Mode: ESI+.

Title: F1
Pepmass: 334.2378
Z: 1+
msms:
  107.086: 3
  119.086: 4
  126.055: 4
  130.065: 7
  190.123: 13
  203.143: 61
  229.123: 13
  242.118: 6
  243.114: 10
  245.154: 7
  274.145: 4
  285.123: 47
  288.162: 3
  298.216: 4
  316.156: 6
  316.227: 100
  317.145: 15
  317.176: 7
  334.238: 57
The ion is C20H32NO3+. Elutes at 6.3 min.
Peak formulas, by exact mass: 119.086 = C9H11+ | 126.055 = C6H8NO2+ | 130.065 = C9H8N+ | 190.123 = C12H16NO+ | 203.143 = C14H19O+ | 245.154 = C16H21O2+ (C4H11NO lost) | 298.216 = C20H28NO+ (2 H2O lost) | 316.227 = C20H30NO2+ (H2O lost) | 334.238 = C20H32NO3+ precursor

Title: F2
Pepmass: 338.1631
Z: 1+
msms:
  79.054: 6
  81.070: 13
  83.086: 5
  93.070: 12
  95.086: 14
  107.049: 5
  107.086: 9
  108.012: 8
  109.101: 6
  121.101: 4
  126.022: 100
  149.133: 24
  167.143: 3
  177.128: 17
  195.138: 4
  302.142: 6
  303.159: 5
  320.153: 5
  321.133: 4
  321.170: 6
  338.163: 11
C14H28NO6S+; most likely C14H27NO6S as [M+H]+. No structure assigned. Elutes at 6.4 min.
Peak formulas, by exact mass: 79.054 = C6H7+ | 81.070 = C6H9+ | 83.086 = C6H11+ | 93.070 = C7H9+ | 95.086 = C7H11+ | 107.049 = C7H7O+ | 107.086 = C8H11+ | 108.012 = C2H6NO2S+ | 109.101 = C8H13+ | 121.101 = C9H13+ | 126.022 = C2H8NO3S+ | 149.133 = C11H17+ | 177.128 = C12H17O+ | 302.142 = C14H24NO4S+ (2 H2O lost) | 320.153 = C14H26NO5S+ (H2O lost) | 338.163 = C14H28NO6S+ precursor

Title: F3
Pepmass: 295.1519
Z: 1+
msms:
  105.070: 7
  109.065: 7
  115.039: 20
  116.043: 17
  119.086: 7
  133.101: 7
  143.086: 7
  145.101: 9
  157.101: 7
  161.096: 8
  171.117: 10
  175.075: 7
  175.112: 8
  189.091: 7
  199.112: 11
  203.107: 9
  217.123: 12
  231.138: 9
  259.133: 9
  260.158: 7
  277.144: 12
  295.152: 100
The ion is C14H24NaO5+. This ion alone may not settle the call. Elutes at 6.4 min.
Peak formulas, by exact mass: 105.070 = C8H9+ | 109.065 = C7H9O+ | 115.039 = C5H7O3+ | 119.086 = C9H11+ | 133.101 = C10H13+ | 143.086 = C11H11+ | 145.101 = C11H13+ | 157.101 = C12H13+ | 161.096 = C11H13O+ | 171.117 = C13H15+ | 175.075 = C11H11O2+ | 175.112 = C12H15O+ | 189.091 = C12H13O2+ | 199.112 = C14H15O+ (H9NaO4 lost) | 203.107 = C13H15O2+ (CH9NaO3 lost) | 217.123 = C14H17O2+ (H7NaO3 lost) | 295.152 = C14H24NaO5+ precursor

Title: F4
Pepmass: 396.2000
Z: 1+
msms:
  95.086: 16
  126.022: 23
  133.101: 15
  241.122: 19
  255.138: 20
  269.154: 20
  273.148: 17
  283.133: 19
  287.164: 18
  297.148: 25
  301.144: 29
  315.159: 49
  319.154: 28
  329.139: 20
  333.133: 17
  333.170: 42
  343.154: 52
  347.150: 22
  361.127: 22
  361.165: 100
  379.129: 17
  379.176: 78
C20H30NO7+; most likely C20H26O7 as [M+NH4]+. No structure assigned. Elutes at 6.4 min.
Peak formulas, by exact mass: 95.086 = C7H11+ | 133.101 = C10H13+ | 255.138 = C17H19O2+ | 269.154 = C18H21O2+ | 273.148 = C17H21O3+ | 283.133 = C18H19O3+ | 287.164 = C18H23O3+ | 297.148 = C19H21O3+ (CH9NO4 lost) | 301.144 = C18H21O4+ (C2H9NO3 lost) | 315.159 = C19H23O4+ (CH7NO3 lost) | 319.154 = C18H23O5+ (C2H7NO2 lost) | 329.139 = C19H21O5+ (CH9NO2 lost) | 333.133 = C18H21O6+ (C2H9NO lost) | 333.170 = C19H25O5+ (CH5NO2 lost) | 343.154 = C20H23O5+ (2 H2O + NH3 lost) | 347.150 = C19H23O6+ (CH7NO lost) | 361.165 = C20H25O6+ (H2O + NH3 lost) | 379.176 = C20H27O7+ (NH3 lost)

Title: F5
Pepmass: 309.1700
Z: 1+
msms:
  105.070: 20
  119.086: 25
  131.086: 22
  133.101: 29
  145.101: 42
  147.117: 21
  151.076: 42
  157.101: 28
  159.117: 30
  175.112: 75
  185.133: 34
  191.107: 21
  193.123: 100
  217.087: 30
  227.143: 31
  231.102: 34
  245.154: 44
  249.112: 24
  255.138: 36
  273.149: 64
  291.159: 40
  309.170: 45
C17H25O5+; most likely C17H24O5 as [M+H]+. No structure assigned. Elutes at 6.4 min.
Peak formulas, by exact mass: 105.070 = C8H9+ | 119.086 = C9H11+ | 131.086 = C10H11+ | 133.101 = C10H13+ | 145.101 = C11H13+ | 147.117 = C11H15+ | 151.076 = C9H11O2+ | 157.101 = C12H13+ | 159.117 = C12H15+ | 175.112 = C12H15O+ | 185.133 = C14H17+ | 191.107 = C12H15O2+ | 193.123 = C12H17O2+ | 227.143 = C16H19O+ (CH6O4 lost) | 231.102 = C14H15O3+ (C3H10O2 lost) | 245.154 = C16H21O2+ (CH2O2 + H2O lost) | 249.112 = C14H17O4+ (C3H8O lost) | 255.138 = C17H19O2+ (3 H2O lost) | 273.149 = C17H21O3+ (2 H2O lost) | 291.159 = C17H23O4+ (H2O lost) | 309.170 = C17H25O5+ precursor

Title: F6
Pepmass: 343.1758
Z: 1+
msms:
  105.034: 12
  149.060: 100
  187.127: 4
C17H27O7+; most likely C17H26O7 as [M+H]+. No structure assigned. Elutes at 6.5 min.
Peak formulas, by exact mass: 105.034 = C7H5O+ | 149.060 = C9H9O2+
Candidates for C17H26O7 [M+H]+, with the chance of each: O=C(OCCOCCOCCOCCOCCO)c1ccccc1 0.50 | not listed 0.50

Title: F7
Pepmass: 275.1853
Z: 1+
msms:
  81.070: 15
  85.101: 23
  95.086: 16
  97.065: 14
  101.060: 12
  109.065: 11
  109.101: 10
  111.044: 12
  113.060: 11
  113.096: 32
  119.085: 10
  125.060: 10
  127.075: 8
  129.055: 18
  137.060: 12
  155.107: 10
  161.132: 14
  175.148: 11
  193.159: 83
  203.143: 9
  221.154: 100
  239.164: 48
C14H27O5+; most likely C14H26O5 as [M+H]+. No structure assigned. Elutes at 6.5 min.
Peak formulas, by exact mass: 81.070 = C6H9+ | 85.101 = C6H13+ | 95.086 = C7H11+ | 97.065 = C6H9O+ | 101.060 = C5H9O2+ | 109.065 = C7H9O+ | 109.101 = C8H13+ | 111.044 = C6H7O2+ | 113.060 = C6H9O2+ | 113.096 = C7H13O+ | 119.085 = C9H11+ | 125.060 = C7H9O2+ | 127.075 = C7H11O2+ | 129.055 = C6H9O3+ | 137.060 = C8H9O2+ | 155.107 = C9H15O2+ | 161.132 = C12H17+ | 175.148 = C13H19+ | 193.159 = C13H21O+ (CH6O4 lost) | 203.143 = C14H19O+ (H8O4 lost) | 221.154 = C14H21O2+ (3 H2O lost) | 239.164 = C14H23O3+ (2 H2O lost)

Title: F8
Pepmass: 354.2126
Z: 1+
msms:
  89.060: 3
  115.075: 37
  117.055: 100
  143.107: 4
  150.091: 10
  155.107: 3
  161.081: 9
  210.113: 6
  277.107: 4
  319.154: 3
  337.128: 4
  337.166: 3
C15H32NO8+; most likely C15H28O8 as [M+NH4]+. No structure assigned. Elutes at 6.6 min.
Peak formulas, by exact mass: 115.075 = C6H11O2+ | 117.055 = C5H9O3+ | 143.107 = C8H15O2+ | 150.091 = C9H12NO+ | 161.081 = C7H13O4+

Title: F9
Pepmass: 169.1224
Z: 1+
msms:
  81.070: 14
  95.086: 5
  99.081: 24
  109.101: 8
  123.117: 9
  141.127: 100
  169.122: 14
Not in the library, but it fragments like Safranal (CC1=C(C=O)C(C)(C)CC=C1) offset by +18.0106 = +H2O. 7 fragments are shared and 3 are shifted. Ion formula C10H17O2+. Suggests water added: a hydrated form, or a less dehydrated ion of the same compound. The scaffold is a hypothesis. Elutes at 6.6 min.
Peak formulas, by exact mass: 81.070 = C6H9+ (C4H8O2 lost) | 95.086 = C7H11+ (C3H6O2 lost) | 99.081 = C6H11O+ (C4H6O lost) | 109.101 = C8H13+ (C2H4O2 lost) | 123.117 = C9H15+ (CH2O2 lost) | 141.127 = C9H17O+ (CO lost) | 169.122 = C10H17O2+ precursor

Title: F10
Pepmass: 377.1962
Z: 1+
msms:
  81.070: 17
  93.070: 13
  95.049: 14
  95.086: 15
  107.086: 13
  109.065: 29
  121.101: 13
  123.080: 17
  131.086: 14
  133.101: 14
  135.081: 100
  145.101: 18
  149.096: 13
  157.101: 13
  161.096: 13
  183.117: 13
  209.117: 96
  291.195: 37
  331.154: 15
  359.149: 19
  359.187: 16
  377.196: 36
C21H29O6+; most likely C21H28O6 as [M+H]+. No structure assigned. Elutes at 6.7 min.
Peak formulas, by exact mass: 81.070 = C6H9+ | 93.070 = C7H9+ | 95.049 = C6H7O+ | 95.086 = C7H11+ | 107.086 = C8H11+ | 109.065 = C7H9O+ | 121.101 = C9H13+ | 123.080 = C8H11O+ | 131.086 = C10H11+ | 133.101 = C10H13+ | 135.081 = C9H11O+ | 145.101 = C11H13+ | 149.096 = C10H13O+ | 157.101 = C12H13+ | 161.096 = C11H13O+ | 183.117 = C14H15+ | 209.117 = C12H17O3+ | 291.195 = C18H27O3+ (C3H2O3 lost) | 331.154 = C19H23O5+ (C2H6O lost) | 359.187 = C21H27O5+ (H2O lost) | 377.196 = C21H29O6+ precursor

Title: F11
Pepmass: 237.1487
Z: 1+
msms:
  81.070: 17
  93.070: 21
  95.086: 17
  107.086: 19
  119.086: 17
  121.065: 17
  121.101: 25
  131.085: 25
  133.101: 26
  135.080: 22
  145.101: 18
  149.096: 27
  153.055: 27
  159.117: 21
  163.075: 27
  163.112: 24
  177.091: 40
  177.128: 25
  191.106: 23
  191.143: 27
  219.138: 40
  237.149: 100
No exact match. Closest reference: Walleminone, C=C1CC(O)C(O)C(C)C(=O)CC2C1CC2(C)C ([M+H-H2O]+ 235.1693), shifted by +1.9793 (+O -CH2). (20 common, 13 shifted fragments) That gives C14H21O3+. The link is tentative. Elutes at 6.7 min.
Peak formulas, by exact mass: 81.070 = C6H9+ | 93.070 = C7H9+ | 95.086 = C7H11+ | 107.086 = C8H11+ | 119.086 = C9H11+ | 121.065 = C8H9O+ | 121.101 = C9H13+ | 131.085 = C10H11+ | 133.101 = C10H13+ | 135.080 = C9H11O+ | 145.101 = C11H13+ (C3H8O3 lost) | 149.096 = C10H13O+ (C4H8O2 lost) | 159.117 = C12H15+ (C2H6O3 lost) | 163.075 = C10H11O2+ (C4H10O lost) | 163.112 = C11H15O+ (C3H6O2 lost) | 177.091 = C11H13O2+ (C3H8O lost) | 177.128 = C12H17O+ (C2H4O2 lost) | 191.143 = C13H19O+ (CH2O2 lost) | 219.138 = C14H19O2+ (H2O lost) | 237.149 = C14H21O3+ precursor

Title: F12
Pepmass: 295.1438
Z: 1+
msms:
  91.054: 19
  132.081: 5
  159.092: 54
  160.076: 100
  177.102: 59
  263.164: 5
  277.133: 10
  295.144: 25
C18H19N2O2+; most likely C18H18N2O2 as [M+H]+. No structure assigned. Elutes at 6.7 min.
Peak formulas, by exact mass: 91.054 = C7H7+ | 132.081 = C9H10N+ | 159.092 = C10H11N2+ | 160.076 = C10H10NO+ | 177.102 = C10H13N2O+ | 277.133 = C18H17N2O+ (H2O lost) | 295.144 = C18H19N2O2+ precursor
Candidates for C18H18N2O2 [M+H]+, with the chance of each: O=C(Cc1ccccc1)NCCc1c[nH]c2ccc(O)cc12 (in silico) 0.06 | N-[2-(2-oxo-1,3-dihydroindol-3-yl)ethyl]-2-phenylacetamide, O=C(Cc1ccccc1)NCCC1C(=O)Nc2ccccc21 0.04 | not listed 0.90

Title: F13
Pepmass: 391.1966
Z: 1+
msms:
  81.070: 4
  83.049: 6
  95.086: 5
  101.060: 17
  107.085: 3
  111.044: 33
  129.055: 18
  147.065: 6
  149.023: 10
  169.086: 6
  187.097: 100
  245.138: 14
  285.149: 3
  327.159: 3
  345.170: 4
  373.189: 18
The ion is C18H31O9+. Elutes at 6.8 min.
Peak formulas, by exact mass: 83.049 = C5H7O+ | 95.086 = C7H11+ | 101.060 = C5H9O2+ | 111.044 = C6H7O2+ | 129.055 = C6H9O3+ | 147.065 = C6H11O4+ | 149.023 = C8H5O3+ | 169.086 = C9H13O3+ | 187.097 = C9H15O4+ | 245.138 = C12H21O5+

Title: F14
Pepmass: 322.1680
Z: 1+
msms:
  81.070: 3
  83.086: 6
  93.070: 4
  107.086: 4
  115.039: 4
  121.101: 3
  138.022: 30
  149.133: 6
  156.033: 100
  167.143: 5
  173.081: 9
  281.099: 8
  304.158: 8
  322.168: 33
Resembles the [M+H]+ spectrum of FA 11:1 amide of taurine (m/z 292.1577); the precursor differs by +CH2O. (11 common, 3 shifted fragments) Ion C14H28NO5S+, neutral C14H27NO5S. Treat the relationship as a lead only. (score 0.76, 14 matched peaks). Elutes at 6.8 min.
Peak formulas, by exact mass: 81.070 = C6H9+ | 83.086 = C6H11+ | 93.070 = C7H9+ | 107.086 = C8H11+ | 121.101 = C9H13+ | 138.022 = C3H8NO3S+ | 149.133 = C11H17+ | 156.033 = C3H10NO4S+ | 167.143 = C11H19O+ | 322.168 = C14H28NO5S+ precursor

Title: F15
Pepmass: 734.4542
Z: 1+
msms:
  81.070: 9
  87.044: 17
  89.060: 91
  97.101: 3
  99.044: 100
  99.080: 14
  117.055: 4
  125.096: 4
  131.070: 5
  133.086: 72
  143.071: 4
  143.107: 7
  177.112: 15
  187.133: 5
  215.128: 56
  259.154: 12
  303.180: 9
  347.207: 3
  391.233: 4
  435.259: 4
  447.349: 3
C33H68NO16+; most likely C33H64O16 as [M+NH4]+. No structure assigned. Elutes at 7.0 min.
Peak formulas, by exact mass: 81.070 = C6H9+ | 87.044 = C4H7O2+ | 89.060 = C4H9O2+ | 99.044 = C5H7O2+ | 99.080 = C6H11O+ | 117.055 = C5H9O3+ | 131.070 = C6H11O3+ | 133.086 = C6H13O3+ | 143.071 = C7H11O3+ | 143.107 = C8H15O2+ | 177.112 = C8H17O4+ | 187.133 = C10H19O3+ | 215.128 = C11H19O4+ | 259.154 = C13H23O5+ | 303.180 = C15H27O6+ | 391.233 = C19H35O8+

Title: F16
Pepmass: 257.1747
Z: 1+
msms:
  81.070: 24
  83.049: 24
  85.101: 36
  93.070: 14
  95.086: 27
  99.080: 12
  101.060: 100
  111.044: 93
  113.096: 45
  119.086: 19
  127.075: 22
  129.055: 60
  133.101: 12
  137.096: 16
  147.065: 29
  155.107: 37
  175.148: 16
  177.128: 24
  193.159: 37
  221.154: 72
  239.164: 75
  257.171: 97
No confident match or formula. Elutes at 7.0 min.

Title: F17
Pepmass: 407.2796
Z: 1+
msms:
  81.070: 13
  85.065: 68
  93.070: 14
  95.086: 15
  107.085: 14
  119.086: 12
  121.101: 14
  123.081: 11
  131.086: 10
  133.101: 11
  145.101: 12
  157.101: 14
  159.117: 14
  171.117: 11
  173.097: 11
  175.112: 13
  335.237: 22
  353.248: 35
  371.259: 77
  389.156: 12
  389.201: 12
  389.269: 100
The ion is C24H39O5+. Elutes at 7.0 min.
Peak formulas, by exact mass: 81.070 = C6H9+ | 85.065 = C5H9O+ | 93.070 = C7H9+ | 95.086 = C7H11+ | 107.085 = C8H11+ | 119.086 = C9H11+ | 121.101 = C9H13+ | 123.081 = C8H11O+ | 131.086 = C10H11+ | 133.101 = C10H13+ | 145.101 = C11H13+ | 157.101 = C12H13+ | 159.117 = C12H15+ | 171.117 = C13H15+ | 173.097 = C12H13O+ | 175.112 = C12H15O+ | 335.237 = C24H31O+ (H8O4 lost) | 353.248 = C24H33O2+ (3 H2O lost) | 371.259 = C24H35O3+ (2 H2O lost) | 389.269 = C24H37O4+ (H2O lost)

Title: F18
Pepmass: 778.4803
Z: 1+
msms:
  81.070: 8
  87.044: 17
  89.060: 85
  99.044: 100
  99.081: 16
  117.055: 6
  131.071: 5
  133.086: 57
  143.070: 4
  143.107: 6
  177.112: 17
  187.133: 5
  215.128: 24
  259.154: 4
C35H72NO17+; most likely C35H68O17 as [M+NH4]+. No structure assigned. Elutes at 7.0 min.
Peak formulas, by exact mass: 81.070 = C6H9+ | 87.044 = C4H7O2+ | 89.060 = C4H9O2+ | 99.044 = C5H7O2+ | 99.081 = C6H11O+ | 117.055 = C5H9O3+ | 131.071 = C6H11O3+ | 133.086 = C6H13O3+ | 143.070 = C7H11O3+ | 143.107 = C8H15O2+ | 177.112 = C8H17O4+ | 187.133 = C10H19O3+ | 215.128 = C11H19O4+
Candidates for C35H68O17 [M+NH4]+, with the chance of each: C#CCOCCOCCOCCOCCOCCOCCOCCOCCOCCOCCOCCOCCOCCOCCOCCOCCO 0.16 | not listed 0.84

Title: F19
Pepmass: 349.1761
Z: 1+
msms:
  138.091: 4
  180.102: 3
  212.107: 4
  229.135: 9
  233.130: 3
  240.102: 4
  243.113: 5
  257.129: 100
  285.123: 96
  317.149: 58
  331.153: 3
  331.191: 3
C18H25N2O5+; most likely C18H24N2O5 as [M+H]+. No structure assigned. Elutes at 7.0 min.
Peak formulas, by exact mass: 212.107 = C14H14NO+ | 243.113 = C14H15N2O2+ | 257.129 = C15H17N2O2+ (C3H8O3 lost) | 285.123 = C16H17N2O3+ (C2H8O2 lost) | 317.149 = C17H21N2O4+ (CH4O lost)

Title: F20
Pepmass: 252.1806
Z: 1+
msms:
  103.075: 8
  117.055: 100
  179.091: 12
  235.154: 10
The ion is C11H26NO5+. Class: Carboxylic acids and derivatives. Elutes at 7.1 min.
Peak formulas, by exact mass: 103.075 = C5H11O2+ | 117.055 = C5H9O3+ | 179.091 = C7H15O5+ (C4H11N lost) | 235.154 = C11H23O5+ (NH3 lost)

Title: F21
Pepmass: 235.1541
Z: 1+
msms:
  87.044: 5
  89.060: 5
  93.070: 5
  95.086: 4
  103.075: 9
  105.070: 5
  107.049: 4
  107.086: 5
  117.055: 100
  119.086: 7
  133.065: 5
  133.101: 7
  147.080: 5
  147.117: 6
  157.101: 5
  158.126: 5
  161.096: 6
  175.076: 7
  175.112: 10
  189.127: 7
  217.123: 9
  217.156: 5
C11H23O5+; most likely C11H22O5 as [M+H]+. No structure assigned. Elutes at 7.1 min.
Peak formulas, by exact mass: 87.044 = C4H7O2+ | 89.060 = C4H9O2+ | 93.070 = C7H9+ | 95.086 = C7H11+ | 103.075 = C5H11O2+ | 105.070 = C8H9+ | 107.049 = C7H7O+ | 107.086 = C8H11+ | 117.055 = C5H9O3+ | 119.086 = C9H11+ | 133.065 = C9H9O+ | 133.101 = C10H13+ | 147.080 = C10H11O+ (CH12O4 lost)

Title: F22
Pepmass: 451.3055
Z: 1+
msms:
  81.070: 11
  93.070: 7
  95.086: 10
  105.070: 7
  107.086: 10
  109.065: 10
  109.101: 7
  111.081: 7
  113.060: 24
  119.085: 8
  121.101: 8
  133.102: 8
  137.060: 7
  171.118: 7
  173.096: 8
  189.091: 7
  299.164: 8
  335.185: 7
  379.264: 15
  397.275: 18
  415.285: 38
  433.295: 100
Best ion formula, uncertain: C26H43O6+. Elutes at 7.2 min.
Peak formulas, by exact mass: 81.070 = C6H9+ | 93.070 = C7H9+ | 95.086 = C7H11+ | 105.070 = C8H9+ | 107.086 = C8H11+ | 109.065 = C7H9O+ | 109.101 = C8H13+ | 111.081 = C7H11O+ | 113.060 = C6H9O2+ | 119.085 = C9H11+ | 121.101 = C9H13+ | 133.102 = C10H13+ | 137.060 = C8H9O2+ | 171.118 = C13H15+ | 173.096 = C12H13O+ | 189.091 = C12H13O2+ | 335.185 = C19H27O5+ | 379.264 = C26H35O2+ (H8O4 lost) | 397.275 = C26H37O3+ (3 H2O lost) | 415.285 = C26H39O4+ (2 H2O lost) | 433.295 = C26H41O5+ (H2O lost)

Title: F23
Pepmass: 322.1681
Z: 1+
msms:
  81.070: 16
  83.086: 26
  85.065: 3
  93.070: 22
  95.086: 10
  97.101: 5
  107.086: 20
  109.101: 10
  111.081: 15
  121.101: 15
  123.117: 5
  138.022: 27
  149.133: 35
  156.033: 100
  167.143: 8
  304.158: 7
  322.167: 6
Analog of FA 11:1 amide of taurine; mass difference +30.0106, +CH2O. 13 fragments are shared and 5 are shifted. So [M+H]+ of C14H27NO5S. The formula is firmer than the structure. Elutes at 7.2 min.
Peak formulas, by exact mass: 81.070 = C6H9+ | 83.086 = C6H11+ | 85.065 = C5H9O+ | 93.070 = C7H9+ | 95.086 = C7H11+ | 97.101 = C7H13+ | 107.086 = C8H11+ | 109.101 = C8H13+ | 111.081 = C7H11O+ | 121.101 = C9H13+ | 123.117 = C9H15+ | 138.022 = C3H8NO3S+ | 149.133 = C11H17+ | 156.033 = C3H10NO4S+ | 167.143 = C11H19O+ | 322.167 = C14H28NO5S+ precursor

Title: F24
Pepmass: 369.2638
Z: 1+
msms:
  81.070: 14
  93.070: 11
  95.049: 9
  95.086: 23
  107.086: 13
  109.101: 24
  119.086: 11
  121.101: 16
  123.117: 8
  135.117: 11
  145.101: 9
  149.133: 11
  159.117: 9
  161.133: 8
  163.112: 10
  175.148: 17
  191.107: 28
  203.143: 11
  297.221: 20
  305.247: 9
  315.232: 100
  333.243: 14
C21H37O5+; most likely C21H36O5 as [M+H]+. No structure assigned. Elutes at 7.2 min.
Peak formulas, by exact mass: 81.070 = C6H9+ | 93.070 = C7H9+ | 95.049 = C6H7O+ | 95.086 = C7H11+ | 107.086 = C8H11+ | 109.101 = C8H13+ | 119.086 = C9H11+ | 121.101 = C9H13+ | 123.117 = C9H15+ | 135.117 = C10H15+ | 145.101 = C11H13+ | 149.133 = C11H17+ | 159.117 = C12H15+ | 161.133 = C12H17+ | 163.112 = C11H15O+ | 175.148 = C13H19+ | 191.107 = C12H15O2+ | 297.221 = C21H29O+ (H8O4 lost) | 305.247 = C20H33O2+ (CH2O2 + H2O lost) | 315.232 = C21H31O2+ (3 H2O lost) | 333.243 = C21H33O3+ (2 H2O lost)

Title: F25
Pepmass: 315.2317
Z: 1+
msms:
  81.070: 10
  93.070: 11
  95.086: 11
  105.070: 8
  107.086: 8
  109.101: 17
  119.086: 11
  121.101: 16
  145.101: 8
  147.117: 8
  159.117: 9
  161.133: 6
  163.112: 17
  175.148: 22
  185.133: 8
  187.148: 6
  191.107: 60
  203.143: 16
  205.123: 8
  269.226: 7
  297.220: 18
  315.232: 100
The ion is C21H31O2+. Possibly an in-source product of F24. Elutes at 7.2 min.
Peak formulas, by exact mass: 81.070 = C6H9+ | 93.070 = C7H9+ | 95.086 = C7H11+ | 105.070 = C8H9+ | 107.086 = C8H11+ | 109.101 = C8H13+ | 119.086 = C9H11+ | 121.101 = C9H13+ | 145.101 = C11H13+ | 147.117 = C11H15+ | 159.117 = C12H15+ | 161.133 = C12H17+ | 163.112 = C11H15O+ | 175.148 = C13H19+ | 185.133 = C14H17+ | 187.148 = C14H19+ | 191.107 = C12H15O2+ | 203.143 = C14H19O+ | 205.123 = C13H17O2+ | 269.226 = C20H29+ (CH2O2 lost) | 315.232 = C21H31O2+ precursor

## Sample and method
Source given for the study: environmental samples
Acquired on: Q Exactive
Study design: Untargeted LC-MS/MS of solid-phase extracted dissolved organic matter from coral reef waters around Moorea. Samples include reef and mesocosm incubation waters with corals and algae, plus process blanks.
Sample: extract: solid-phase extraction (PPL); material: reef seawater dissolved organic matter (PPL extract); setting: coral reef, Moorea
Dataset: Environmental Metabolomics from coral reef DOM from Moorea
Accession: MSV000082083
